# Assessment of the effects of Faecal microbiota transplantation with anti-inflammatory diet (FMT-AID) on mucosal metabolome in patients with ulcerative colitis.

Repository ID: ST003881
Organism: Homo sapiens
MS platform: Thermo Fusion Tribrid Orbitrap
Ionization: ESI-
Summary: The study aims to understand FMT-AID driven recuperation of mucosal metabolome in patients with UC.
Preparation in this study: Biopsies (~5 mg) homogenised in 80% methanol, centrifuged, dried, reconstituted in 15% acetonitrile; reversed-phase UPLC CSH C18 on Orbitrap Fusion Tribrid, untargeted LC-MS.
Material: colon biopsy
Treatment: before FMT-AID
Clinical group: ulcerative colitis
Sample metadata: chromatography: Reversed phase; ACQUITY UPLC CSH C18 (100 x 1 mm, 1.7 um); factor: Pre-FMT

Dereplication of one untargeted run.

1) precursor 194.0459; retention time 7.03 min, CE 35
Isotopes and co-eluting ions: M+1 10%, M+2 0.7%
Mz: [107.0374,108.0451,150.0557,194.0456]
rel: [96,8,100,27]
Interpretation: Fragments: 150.0557 C8H8NO2-, 108.0451 C6H6NO-. The ion is C9H8NO4-. Class: Benzene and substituted derivatives. Estimated probability 1.00.

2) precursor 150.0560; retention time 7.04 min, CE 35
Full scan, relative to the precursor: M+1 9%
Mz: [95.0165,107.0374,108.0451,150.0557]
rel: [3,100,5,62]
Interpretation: C8H8NO2-; most likely C8H9NO2 as [M-H]-. No structure assigned. Estimated probability 0.97.
Chance of each structure for C8H9NO2 [M-H]-: Acetaminophen, CC(=O)Nc1ccc(O)cc1, p=0.48; other, p=0.52

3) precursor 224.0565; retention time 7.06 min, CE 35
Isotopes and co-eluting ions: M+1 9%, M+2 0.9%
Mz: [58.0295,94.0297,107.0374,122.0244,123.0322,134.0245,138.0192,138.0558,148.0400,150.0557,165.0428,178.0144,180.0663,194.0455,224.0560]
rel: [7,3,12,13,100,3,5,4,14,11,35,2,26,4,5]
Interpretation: C10H10NO5-; most likely C10H11NO5 as [M-H]-. No structure assigned. Class: Benzene and substituted derivatives. Estimated probability 1.00.
Chance of each structure for C10H11NO5 [M-H]-: 3-acetamido-4-hydroxy-5-methoxybenzoic acid, COc1cc(C(=O)O)cc(NC(C)=O)c1O, p=0.14; COc1c(O)cc(C(=O)O)cc1NC(C)=O (in silico), p=0.07; COc1cc(O)c(C(=O)O)cc1NC(C)=O (in silico), p=0.03; other, p=0.76

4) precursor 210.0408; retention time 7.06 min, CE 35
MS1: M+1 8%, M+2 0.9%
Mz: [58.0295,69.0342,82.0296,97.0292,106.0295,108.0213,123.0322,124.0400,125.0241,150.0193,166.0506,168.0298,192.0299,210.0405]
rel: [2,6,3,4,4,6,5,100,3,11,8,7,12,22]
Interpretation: The ion is C9H8NO5-. Class: Benzene and substituted derivatives. Estimated probability 1.00.

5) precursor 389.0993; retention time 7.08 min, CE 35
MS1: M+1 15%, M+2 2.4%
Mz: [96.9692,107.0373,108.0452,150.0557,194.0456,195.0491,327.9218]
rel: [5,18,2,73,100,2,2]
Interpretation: The ion is C18H17N2O8-. Class: Benzene and substituted derivatives. Estimated probability 1.00.

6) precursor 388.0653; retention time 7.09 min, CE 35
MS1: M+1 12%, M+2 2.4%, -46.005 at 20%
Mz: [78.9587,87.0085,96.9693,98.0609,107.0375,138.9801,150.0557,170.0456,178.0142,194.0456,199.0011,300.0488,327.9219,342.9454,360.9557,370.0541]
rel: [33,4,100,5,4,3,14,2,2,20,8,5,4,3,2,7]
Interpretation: Peaks explained: 96.9693 H2O4P-, 78.9587 O3P-. The ion is C11H19NO12P-. Class: Organooxygen compounds. Estimated probability 1.00.

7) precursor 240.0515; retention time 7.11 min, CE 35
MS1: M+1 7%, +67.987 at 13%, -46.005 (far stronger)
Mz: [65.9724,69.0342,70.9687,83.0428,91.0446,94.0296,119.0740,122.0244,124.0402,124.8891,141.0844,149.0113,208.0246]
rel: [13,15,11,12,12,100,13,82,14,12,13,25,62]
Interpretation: The ion is C10H10NO6-. Estimated probability 0.99.

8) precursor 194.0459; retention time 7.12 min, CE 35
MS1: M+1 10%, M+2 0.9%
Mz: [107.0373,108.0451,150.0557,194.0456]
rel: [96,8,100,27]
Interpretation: Main product ions: 150.0557 C8H8NO2-, 108.0451 C6H6NO-. [M-H]- of C9H9NO4: N-Acetyl Mesalazine, CC(=O)Nc1ccc(O)c(C(=O)O)c1. Estimated probability 0.96.
Chance of each structure for C9H9NO4 [M-H]-: N-Acetyl Mesalazine, CC(=O)Nc1ccc(O)c(C(=O)O)c1, p=0.96; other, p=0.04

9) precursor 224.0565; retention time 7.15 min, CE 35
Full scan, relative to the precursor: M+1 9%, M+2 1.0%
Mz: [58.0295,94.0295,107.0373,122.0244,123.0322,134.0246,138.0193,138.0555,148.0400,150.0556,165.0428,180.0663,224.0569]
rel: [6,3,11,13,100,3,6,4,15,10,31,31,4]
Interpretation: C10H10NO5-; most likely C10H11NO5 as [M-H]-. No structure assigned. Class: Benzene and substituted derivatives. Estimated probability 1.00.
Chance of each structure for C10H11NO5 [M-H]-: 3-acetamido-4-hydroxy-5-methoxybenzoic acid, COc1cc(C(=O)O)cc(NC(C)=O)c1O, p=0.14; COc1c(O)cc(C(=O)O)cc1NC(C)=O (in silico), p=0.07; COc1cc(O)c(C(=O)O)cc1NC(C)=O (in silico), p=0.03; other, p=0.76

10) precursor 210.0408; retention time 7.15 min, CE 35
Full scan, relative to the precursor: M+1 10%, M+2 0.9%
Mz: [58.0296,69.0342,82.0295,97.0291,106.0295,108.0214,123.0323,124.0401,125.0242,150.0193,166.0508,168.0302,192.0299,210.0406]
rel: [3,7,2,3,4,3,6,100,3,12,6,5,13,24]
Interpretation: The ion is C9H8NO5-. Estimated probability 1.00.

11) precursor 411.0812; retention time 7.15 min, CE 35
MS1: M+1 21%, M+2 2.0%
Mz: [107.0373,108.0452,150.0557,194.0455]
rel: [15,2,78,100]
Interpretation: The ion is C18H16N2NaO8-. Another ion of the same compound would help confirm this. Estimated probability 0.97.

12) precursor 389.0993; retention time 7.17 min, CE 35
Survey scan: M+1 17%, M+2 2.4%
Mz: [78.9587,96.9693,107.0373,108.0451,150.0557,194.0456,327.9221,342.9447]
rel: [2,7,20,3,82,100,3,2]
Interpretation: The ion is C18H17N2O8-. Class: Benzene and substituted derivatives. Estimated probability 1.00.

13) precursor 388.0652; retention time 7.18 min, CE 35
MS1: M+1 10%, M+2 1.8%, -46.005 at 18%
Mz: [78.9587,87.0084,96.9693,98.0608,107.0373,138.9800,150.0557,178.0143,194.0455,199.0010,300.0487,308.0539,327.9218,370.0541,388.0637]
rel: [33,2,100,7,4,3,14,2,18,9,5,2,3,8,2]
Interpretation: The ion is C11H19NO12P-. Estimated probability 1.00.

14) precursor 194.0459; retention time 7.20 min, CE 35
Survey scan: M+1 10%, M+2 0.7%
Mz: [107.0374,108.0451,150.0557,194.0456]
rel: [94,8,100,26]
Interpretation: [M-H]- of C9H9NO4: N-Acetyl Mesalazine, CC(=O)Nc1ccc(O)c(C(=O)O)c1. Class: Benzene and substituted derivatives. Estimated probability 0.96.
Chance of each structure for C9H9NO4 [M-H]-: N-Acetyl Mesalazine, CC(=O)Nc1ccc(O)c(C(=O)O)c1, p=0.96; other, p=0.04

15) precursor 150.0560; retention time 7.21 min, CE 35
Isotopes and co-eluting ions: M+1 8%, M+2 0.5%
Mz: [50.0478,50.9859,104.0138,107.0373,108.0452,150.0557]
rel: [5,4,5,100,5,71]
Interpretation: The ion is C8H8NO2-. Estimated probability 1.00.

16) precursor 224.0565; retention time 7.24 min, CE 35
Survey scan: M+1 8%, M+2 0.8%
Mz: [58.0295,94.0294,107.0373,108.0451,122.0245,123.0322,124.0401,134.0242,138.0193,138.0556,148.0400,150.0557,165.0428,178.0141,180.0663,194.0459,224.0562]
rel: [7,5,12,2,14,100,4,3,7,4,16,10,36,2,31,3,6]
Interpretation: C10H10NO5-; most likely C10H11NO5 as [M-H]-. No structure assigned. Class: Benzene and substituted derivatives. Estimated probability 1.00.
Chance of each structure for C10H11NO5 [M-H]-: 3-acetamido-4-hydroxy-5-methoxybenzoic acid, COc1cc(C(=O)O)cc(NC(C)=O)c1O, p=0.14; COc1c(O)cc(C(=O)O)cc1NC(C)=O (in silico), p=0.07; COc1cc(O)c(C(=O)O)cc1NC(C)=O (in silico), p=0.03; other, p=0.76

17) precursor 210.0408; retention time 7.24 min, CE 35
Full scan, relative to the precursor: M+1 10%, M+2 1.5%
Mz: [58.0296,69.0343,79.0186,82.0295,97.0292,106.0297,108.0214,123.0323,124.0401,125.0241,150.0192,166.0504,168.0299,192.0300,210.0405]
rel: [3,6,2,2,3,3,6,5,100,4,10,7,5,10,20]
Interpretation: The ion is C9H8NO5-. Class: Benzene and substituted derivatives. Estimated probability 1.00.

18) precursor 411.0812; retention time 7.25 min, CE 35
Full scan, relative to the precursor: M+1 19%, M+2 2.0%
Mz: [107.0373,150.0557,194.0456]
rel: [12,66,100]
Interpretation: The ion is C18H16N2NaO8-. Another ion of the same compound would help confirm this. Estimated probability 0.97.

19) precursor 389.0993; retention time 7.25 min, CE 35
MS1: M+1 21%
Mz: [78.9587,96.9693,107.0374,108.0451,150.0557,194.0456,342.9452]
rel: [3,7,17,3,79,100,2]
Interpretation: The ion is C18H17N2O8-. Class: Benzene and substituted derivatives. Estimated probability 1.00.

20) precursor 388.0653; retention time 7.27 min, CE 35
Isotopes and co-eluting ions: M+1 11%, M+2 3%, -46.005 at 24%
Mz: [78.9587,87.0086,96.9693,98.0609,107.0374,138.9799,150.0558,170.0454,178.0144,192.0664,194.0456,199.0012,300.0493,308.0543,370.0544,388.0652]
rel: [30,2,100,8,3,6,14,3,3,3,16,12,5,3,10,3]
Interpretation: The ion is C11H19NO12P-. Class: Organooxygen compounds. Estimated probability 1.00.

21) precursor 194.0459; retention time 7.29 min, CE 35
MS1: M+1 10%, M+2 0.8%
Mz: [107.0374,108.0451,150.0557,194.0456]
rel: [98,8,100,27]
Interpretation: [M-H]- of C9H9NO4: N-Acetyl Mesalazine, CC(=O)Nc1ccc(O)c(C(=O)O)c1. Class: Benzene and substituted derivatives. Estimated probability 0.96.
Chance of each structure for C9H9NO4 [M-H]-: N-Acetyl Mesalazine, CC(=O)Nc1ccc(O)c(C(=O)O)c1, p=0.96; other, p=0.04

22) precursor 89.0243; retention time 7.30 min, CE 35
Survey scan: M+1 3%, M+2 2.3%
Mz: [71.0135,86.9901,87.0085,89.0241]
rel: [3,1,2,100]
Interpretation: C3H5O3-; most likely C3H6O3 as [M-H]-. No structure assigned. Estimated probability 0.93.
Chance of each structure for C3H6O3 [M-H]-: Lactic acid, CC(O)C(=O)O, p=0.24; Dihydroxyacetone, O=C(CO)CO, p=0.13; other, p=0.63

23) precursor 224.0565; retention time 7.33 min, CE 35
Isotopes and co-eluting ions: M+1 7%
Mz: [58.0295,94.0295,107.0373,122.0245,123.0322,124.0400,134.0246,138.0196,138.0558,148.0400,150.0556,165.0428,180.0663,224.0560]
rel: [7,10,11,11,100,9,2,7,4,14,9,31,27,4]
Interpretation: Fragment formulas: 180.0663 C9H10NO3-, 148.0400 C8H6NO2-. C10H10NO5-; most likely C10H11NO5 as [M-H]-. No structure assigned. Class: Benzene and substituted derivatives. Estimated probability 1.00.
Chance of each structure for C10H11NO5 [M-H]-: 3-acetamido-4-hydroxy-5-methoxybenzoic acid, COc1cc(C(=O)O)cc(NC(C)=O)c1O, p=0.14; COc1c(O)cc(C(=O)O)cc1NC(C)=O (in silico), p=0.07; COc1cc(O)c(C(=O)O)cc1NC(C)=O (in silico), p=0.03; other, p=0.76

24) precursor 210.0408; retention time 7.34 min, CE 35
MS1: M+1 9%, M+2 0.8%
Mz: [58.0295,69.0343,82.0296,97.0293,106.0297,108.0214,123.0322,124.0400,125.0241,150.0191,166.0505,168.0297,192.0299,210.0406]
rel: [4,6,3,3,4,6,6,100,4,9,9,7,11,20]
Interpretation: C9H8NO5-; most likely C9H9NO5 as [M-H]-. No structure assigned. Estimated probability 1.00.
Chance of each structure for C9H9NO5 [M-H]-: CC(=O)Nc1cc(O)c(C(=O)O)cc1O (in silico), p=0.08; 2-acetamido-3,6-dihydroxybenzoic acid, CC(=O)Nc1c(O)ccc(O)c1C(=O)O, p=0.06; 3-acetamido-2,6-dihydroxybenzoic acid, CC(=O)Nc1ccc(O)c(C(=O)O)c1O, p=0.03; CC(=O)Nc1cc(C(=O)O)c(O)cc1O (in silico), p=0.03; other, p=0.80

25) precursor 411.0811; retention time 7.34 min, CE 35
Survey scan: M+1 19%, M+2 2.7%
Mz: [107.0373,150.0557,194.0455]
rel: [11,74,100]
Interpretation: The ion is C18H16N2NaO8-. Another ion of the same compound would help confirm this. Estimated probability 0.98.

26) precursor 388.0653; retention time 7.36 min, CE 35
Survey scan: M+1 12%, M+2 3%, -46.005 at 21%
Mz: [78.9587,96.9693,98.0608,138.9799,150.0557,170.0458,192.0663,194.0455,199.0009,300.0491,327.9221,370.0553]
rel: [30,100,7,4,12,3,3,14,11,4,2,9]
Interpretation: Main product ions: 194.0455 C9H8NO4-, 150.0557 C8H8NO2-, 96.9693 H2O4P-, 78.9587 O3P-. The ion is C11H19NO12P-. Class: Organooxygen compounds. Estimated probability 1.00.

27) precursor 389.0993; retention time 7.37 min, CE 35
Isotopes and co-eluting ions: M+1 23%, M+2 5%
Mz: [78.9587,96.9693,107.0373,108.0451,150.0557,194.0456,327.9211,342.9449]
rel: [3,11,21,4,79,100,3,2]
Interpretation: Fragments: 194.0456 C9H8NO4-, 150.0557 C8H8NO2-. The ion is C18H17N2O8-. Class: Benzene and substituted derivatives. Estimated probability 1.00.

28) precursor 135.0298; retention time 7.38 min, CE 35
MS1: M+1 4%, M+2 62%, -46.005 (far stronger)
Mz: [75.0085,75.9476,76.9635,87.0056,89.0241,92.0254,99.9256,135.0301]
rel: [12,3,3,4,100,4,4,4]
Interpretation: The ion is C4H7O5-. Estimated probability 1.00.

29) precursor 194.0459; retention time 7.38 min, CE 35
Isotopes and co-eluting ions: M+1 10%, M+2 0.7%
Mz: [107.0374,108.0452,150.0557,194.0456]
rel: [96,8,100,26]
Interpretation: Fragments: 150.0557 C8H8NO2-, 108.0452 C6H6NO-. [M-H]- of C9H9NO4: N-Acetyl Mesalazine, CC(=O)Nc1ccc(O)c(C(=O)O)c1. Estimated probability 0.96.
Chance of each structure for C9H9NO4 [M-H]-: N-Acetyl Mesalazine, CC(=O)Nc1ccc(O)c(C(=O)O)c1, p=0.96; other, p=0.04
